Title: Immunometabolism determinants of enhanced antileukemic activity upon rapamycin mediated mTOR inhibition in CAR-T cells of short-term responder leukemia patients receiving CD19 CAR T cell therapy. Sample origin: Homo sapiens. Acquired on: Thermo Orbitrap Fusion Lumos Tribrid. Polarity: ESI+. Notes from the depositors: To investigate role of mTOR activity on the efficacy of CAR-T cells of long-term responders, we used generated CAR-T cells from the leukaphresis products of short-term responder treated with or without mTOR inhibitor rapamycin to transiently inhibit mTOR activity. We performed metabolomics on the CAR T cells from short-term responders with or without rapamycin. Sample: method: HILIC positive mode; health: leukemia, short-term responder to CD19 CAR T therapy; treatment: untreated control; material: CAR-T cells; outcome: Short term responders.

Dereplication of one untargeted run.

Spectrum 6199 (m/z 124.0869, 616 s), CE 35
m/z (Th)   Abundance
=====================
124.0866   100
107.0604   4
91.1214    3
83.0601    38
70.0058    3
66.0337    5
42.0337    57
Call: The ion is C6H10N3+.

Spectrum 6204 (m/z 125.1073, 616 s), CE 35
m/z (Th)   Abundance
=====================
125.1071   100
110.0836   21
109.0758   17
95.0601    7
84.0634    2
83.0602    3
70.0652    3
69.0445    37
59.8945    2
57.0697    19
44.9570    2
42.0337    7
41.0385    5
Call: The ion is C7H13N2+. Likely class: Azoles.

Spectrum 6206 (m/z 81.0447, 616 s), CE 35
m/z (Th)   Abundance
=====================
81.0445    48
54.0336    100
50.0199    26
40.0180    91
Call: The ion is C4H5N2+.

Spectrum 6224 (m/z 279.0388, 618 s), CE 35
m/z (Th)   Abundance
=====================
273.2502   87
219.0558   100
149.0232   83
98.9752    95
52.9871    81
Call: Unassigned.

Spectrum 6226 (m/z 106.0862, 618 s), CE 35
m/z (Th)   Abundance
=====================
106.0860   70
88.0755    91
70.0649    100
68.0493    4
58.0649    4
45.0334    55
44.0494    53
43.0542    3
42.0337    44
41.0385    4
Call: Putatively Diethanolamine (C4H11NO2, [M+H]+): OCCNCCO. Belongs to Organonitrogen compounds.

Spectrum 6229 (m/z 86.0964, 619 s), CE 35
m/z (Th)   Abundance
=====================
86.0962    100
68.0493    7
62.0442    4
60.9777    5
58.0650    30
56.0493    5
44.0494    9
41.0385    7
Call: The ion is C5H12N+.

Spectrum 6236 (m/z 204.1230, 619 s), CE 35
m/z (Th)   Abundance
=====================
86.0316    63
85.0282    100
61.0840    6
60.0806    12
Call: The ion is C9H18NO4+. Likely class: Fatty Acyls.
Candidates for C9H18NO4 [M+H]+, with the chance of each: 0.30 Acetylcarnitine, CC(=O)OC(CC(=O)O)C[N+](C)(C)C; 0.70 not listed

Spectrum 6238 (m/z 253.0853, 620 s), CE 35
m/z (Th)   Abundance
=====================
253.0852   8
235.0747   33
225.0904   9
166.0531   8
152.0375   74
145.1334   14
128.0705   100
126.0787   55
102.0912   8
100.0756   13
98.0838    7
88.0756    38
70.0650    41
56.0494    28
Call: Likely formula C8H16N2O5S ([M+H]+, ion C8H17N2O5S+). Likely class: Carboxylic acids and derivatives.
Candidates for C8H16N2O5S [M+H]+, with the chance of each: 0.09 O=C1CN(CCO)CCN1CCS(=O)(=O)O (in silico); 0.05 O=C1CN(CCS(=O)(=O)O)CCN1CCO (in silico); 0.86 not listed

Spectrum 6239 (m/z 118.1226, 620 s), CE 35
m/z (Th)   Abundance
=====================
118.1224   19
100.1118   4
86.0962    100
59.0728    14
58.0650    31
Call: The ion is C6H16NO+.

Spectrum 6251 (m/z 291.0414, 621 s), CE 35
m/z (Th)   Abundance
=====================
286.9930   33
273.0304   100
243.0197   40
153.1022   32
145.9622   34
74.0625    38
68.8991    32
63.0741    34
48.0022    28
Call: Likely formula C8H16N2O5S ([M+K]+, ion C8H16KN2O5S+). Likely class: Carboxylic acids and derivatives. This ion alone may not settle the call.

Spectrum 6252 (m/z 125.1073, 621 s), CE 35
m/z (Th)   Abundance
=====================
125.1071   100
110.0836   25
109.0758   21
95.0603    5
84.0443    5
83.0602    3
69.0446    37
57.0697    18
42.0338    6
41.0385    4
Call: The ion is C7H13N2+. Likely class: Azoles.

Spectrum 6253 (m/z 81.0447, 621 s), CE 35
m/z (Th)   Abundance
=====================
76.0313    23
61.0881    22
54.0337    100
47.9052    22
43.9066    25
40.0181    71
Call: The ion is C4H5N2+.

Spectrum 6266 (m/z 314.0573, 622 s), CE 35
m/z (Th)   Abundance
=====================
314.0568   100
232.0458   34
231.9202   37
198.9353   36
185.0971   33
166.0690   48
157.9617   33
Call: No annotation.

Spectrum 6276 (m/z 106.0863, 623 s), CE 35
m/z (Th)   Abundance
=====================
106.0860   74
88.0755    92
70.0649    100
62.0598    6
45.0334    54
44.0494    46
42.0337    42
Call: C4H11NO2, seen as [M+H]+. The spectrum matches Diethanolamine, OCCNCCO (MSI level 2). No standard was run, so an isomer is possible. Belongs to Organonitrogen compounds.

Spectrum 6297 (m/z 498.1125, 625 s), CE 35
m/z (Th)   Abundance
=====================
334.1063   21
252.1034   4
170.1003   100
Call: Not annotated.

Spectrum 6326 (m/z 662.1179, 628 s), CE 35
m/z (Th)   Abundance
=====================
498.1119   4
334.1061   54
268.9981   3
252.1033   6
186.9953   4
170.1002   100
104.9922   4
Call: No annotation.

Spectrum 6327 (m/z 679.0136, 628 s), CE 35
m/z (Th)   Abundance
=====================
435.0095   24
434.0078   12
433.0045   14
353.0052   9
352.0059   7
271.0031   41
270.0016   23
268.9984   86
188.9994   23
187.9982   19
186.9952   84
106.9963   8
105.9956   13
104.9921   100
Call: Unassigned.

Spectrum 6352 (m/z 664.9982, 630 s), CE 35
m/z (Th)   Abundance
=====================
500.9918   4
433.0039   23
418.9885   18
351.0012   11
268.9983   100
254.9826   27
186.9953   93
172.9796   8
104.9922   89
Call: Unassigned.

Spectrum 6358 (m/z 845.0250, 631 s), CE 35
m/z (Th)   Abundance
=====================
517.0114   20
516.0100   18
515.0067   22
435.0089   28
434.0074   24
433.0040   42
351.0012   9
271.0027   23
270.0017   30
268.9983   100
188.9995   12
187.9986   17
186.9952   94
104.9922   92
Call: Not annotated.

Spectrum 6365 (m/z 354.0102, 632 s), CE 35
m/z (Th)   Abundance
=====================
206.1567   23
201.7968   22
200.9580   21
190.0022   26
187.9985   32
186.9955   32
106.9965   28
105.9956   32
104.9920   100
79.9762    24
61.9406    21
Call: Unknown.

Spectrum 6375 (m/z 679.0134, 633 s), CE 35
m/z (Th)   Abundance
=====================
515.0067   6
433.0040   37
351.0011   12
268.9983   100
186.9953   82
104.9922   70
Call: Unknown.

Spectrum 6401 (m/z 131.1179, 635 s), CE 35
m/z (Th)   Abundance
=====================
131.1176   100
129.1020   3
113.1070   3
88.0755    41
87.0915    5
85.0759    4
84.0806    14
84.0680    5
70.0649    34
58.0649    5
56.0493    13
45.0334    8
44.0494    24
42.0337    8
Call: C6H14N2O, seen as [M+H]+. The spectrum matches 1-Piperazineethanol, OCCN1CCNCC1 (MSI level 2). Isomers are not excluded.

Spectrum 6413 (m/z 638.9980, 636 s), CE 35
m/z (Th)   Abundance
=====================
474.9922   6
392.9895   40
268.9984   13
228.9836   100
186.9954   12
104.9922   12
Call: Unknown.

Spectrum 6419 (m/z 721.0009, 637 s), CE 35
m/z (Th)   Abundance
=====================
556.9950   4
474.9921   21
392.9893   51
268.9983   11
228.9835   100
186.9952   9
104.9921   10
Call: No annotation.

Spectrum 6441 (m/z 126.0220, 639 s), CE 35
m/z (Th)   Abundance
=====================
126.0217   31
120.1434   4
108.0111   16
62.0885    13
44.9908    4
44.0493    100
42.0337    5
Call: [M+H]+ of C2H7NO3S: Taurine, NCCS(=O)(=O)O. Likely class: Organic sulfonic acids and derivatives.
Candidates for C2H7NO3S [M+H]+, with the chance of each: 0.96 Taurine, NCCS(=O)(=O)O; 0.04 not listed

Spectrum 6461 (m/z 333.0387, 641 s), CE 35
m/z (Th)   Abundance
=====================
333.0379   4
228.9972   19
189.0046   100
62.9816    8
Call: Not annotated.

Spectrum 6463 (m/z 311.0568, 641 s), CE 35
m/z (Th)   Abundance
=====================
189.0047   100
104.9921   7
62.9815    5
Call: Not annotated.

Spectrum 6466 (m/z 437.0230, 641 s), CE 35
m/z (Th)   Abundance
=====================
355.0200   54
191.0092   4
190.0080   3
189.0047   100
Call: Unknown.

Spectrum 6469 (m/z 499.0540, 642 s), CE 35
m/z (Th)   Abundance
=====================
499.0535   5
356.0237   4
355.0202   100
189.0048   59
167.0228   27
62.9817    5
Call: No confident match or formula.

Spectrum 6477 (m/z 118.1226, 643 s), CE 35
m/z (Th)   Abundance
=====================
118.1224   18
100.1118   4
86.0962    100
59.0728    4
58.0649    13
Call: The ion is C6H16NO+.
